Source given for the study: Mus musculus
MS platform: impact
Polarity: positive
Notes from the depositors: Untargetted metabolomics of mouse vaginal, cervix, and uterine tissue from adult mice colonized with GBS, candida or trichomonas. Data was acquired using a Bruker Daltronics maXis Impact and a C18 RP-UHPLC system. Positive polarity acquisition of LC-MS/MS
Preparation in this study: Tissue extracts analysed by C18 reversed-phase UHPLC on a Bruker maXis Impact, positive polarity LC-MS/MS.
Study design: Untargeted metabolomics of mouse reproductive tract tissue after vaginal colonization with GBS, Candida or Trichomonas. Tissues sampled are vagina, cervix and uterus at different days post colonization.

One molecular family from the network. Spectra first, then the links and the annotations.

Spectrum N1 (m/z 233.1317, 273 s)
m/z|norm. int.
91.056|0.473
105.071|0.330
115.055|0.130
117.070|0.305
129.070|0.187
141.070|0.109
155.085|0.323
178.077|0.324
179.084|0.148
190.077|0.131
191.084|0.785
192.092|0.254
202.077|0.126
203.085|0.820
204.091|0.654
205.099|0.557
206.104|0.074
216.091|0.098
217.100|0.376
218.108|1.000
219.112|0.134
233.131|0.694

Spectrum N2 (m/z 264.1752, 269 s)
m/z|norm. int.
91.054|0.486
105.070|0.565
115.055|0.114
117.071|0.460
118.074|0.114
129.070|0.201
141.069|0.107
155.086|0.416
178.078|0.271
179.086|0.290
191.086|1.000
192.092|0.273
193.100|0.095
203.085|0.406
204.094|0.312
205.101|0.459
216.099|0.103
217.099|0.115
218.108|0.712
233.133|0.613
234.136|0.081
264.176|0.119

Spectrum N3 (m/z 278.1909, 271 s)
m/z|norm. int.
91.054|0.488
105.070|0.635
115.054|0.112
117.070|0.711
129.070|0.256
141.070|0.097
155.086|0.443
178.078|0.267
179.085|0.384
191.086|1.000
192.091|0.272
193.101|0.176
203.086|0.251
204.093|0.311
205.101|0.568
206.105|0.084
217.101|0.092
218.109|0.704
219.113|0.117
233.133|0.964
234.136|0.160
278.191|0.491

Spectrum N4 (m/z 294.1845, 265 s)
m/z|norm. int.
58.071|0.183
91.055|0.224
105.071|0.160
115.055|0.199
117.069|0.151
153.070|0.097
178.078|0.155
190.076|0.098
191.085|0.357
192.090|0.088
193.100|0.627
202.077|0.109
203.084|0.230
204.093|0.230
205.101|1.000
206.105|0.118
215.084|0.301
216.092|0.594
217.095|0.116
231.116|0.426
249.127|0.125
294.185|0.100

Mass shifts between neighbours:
N3 vs N2: delta m/z 14.016, +CH2
N3 vs N1: delta m/z 45.059, +C2H7N
N4 vs N3: delta m/z 15.994, +O

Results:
N3: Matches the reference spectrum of Amitriptyline. Formula C20H23N, ion [M+H]+, structure CN(C)CCC=C1c2ccccc2CCc2ccccc21.
N2: Ion formula C19H22N+; adduct and structure open.
N1: Ion formula C18H17+; adduct and structure open. Class: Dibenzocycloheptenes.
N4: Ion formula C20H24NO+; adduct and structure open. Class: Dibenzocycloheptenes.
